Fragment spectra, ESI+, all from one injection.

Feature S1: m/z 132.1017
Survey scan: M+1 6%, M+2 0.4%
<86.097, 100> (C5H12N+)
<69.070, 8> (C5H9+)
<57.058, 3>
<132.102, 3> (C6H14NO2+ (precursor))
<91.055, 2>
<55.055, 1> (C4H7+)
<119.015, 1>
<57.044, 1>
Result: Level 3: C6H13NO2 | [M+H]+ | Leucine or isomer | CC(C)CC(N)C(=O)O. Belongs to Carboxylic acids and derivatives. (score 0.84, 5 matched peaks). Retention time: 467 s. CE 53.

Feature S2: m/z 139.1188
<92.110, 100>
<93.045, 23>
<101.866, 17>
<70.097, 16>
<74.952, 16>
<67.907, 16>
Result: No confident match or formula. Retention time: 462 s. CE 53.

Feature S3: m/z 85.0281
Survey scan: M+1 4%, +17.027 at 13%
<85.029, 100> (C4H5O2+ (precursor))
<57.034, 14> (C3H5O+)
<58.019, 1>
Result: Ion formula C4H5O2+; adduct and structure open. Possibly formed in the source. Retention time: 471 s. CE 53.

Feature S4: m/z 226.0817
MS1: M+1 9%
<112.051, 100> (C4H6N3O+)
<95.024, 45> (C4H3N2O+)
<69.045, 13> (C3H5N2+)
<94.040, 10> (C4H4N3+)
<127.013, 7>
<67.029, 6> (C3H3N2+)
<52.019, 3>
<68.013, 3>
<57.935, 2>
<81.045, 2>
<208.071, 2>
<226.082, 2> (C9H12N3O4+ (precursor))
<190.062, 2>
<147.056, 1>
<209.055, 1>
<116.972, 1>
<100.877, 1>
<55.055, 1>
Result: Ion formula C9H12N3O4+; adduct and structure open. Likely class: Diazines. Retention time: 464 s. CE 53.

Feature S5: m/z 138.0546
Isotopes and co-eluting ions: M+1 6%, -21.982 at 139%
<96.045, 100> (C5H6NO+)
<138.055, 54> (C7H8NO2+ (precursor))
<69.034, 28> (C4H5O+)
<133.997, 13>
<103.984, 12>
<91.949, 12>
<63.017, 11>
<54.015, 10>
Result: Ion formula C7H8NO2+; adduct and structure open. Retention time: 461 s. CE 53.

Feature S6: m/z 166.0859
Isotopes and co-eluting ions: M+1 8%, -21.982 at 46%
<120.081, 100> (C8H10N+ phenylalanine immonium)
<103.054, 65> (C8H7+)
<125.016, 26>
<95.049, 13> (C6H7O+)
<91.055, 9> (C7H7+ benzyl/tropylium)
<89.039, 8>
<79.054, 7> (C6H7+)
<93.070, 6> (C7H9+)
<91.952, 4>
<53.039, 4> (C4H5+)
<99.000, 4>
<105.045, 4>
<90.047, 2>
<90.962, 2>
<54.007, 2>
<63.023, 2>
<58.040, 2>
Result: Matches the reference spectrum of Phenylalanine. Formula C9H11NO2, ion [M+H]+, structure C(N)(Cc1ccccc1)C(=O)O. (Organic acids and derivatives > Carboxylic acids and derivatives). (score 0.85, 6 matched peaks). Retention time: 471 s. CE 53.

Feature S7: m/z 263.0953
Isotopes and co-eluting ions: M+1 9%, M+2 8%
<263.097, 100> (C12H15N4OS+ (precursor))
<232.078, 21> (C11H12N4S+•)
<199.099, 17> (C11H11N4+)
<147.080, 15> (C8H9N3+•)
<146.072, 13> (C8H8N3+)
<115.022, 10> (C5H7OS+)
<173.083, 9> (C9H9N4+)
<190.044, 7> (C9H8N3S+)
<61.011, 6> (C2H5S+)
<198.090, 6> (C11H10N4+•)
<132.055, 6> (C7H6N3+)
<127.043, 5> (C9H5N+•)
Result: Best structure, with high confidence: Thiochrome, CC1=C(CCO)SC2=Nc3nc(C)ncc3CN21 (C12H14N4OS, [M+H]+). Likely class: Diazines. Retention time: 468 s. CE 53.
Candidates for C12H14N4OS [M+H]+, with the chance of each: Thiochrome, CC1=C(CCO)SC2=Nc3nc(C)ncc3CN21 (1.00); none of these (0.00)

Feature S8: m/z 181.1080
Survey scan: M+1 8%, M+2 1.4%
<81.045, 100> (C4H5N2+)
<181.109, 38> (C8H13N4O+ (precursor))
<54.034, 23> (C3H4N+)
<122.072, 18> (C6H8N3+)
<57.935, 16>
<139.098, 12> (C6H11N4+)
<116.972, 10>
<127.013, 4>
<98.984, 3>
<139.988, 2>
<140.082, 2>
<91.951, 2>
<59.061, 2>
<52.019, 2>
<89.039, 1>
<56.942, 1>
<75.961, 1>
<72.937, 1>
Result: Ion formula C8H13N4O+; adduct and structure open. Likely class: Diazines. Retention time: 464 s. CE 53.

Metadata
Species: Rattus norvegicus
MS platform: Thermo Q Exactive Orbitrap
Study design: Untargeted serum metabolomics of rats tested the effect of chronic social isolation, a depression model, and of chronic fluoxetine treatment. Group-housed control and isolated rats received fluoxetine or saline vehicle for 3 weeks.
Treatment: fluoxetine
Dose: 15 mg/kg/day
Material: serum
Health: control (group housed)
Time: 3 weeks treatment
Study: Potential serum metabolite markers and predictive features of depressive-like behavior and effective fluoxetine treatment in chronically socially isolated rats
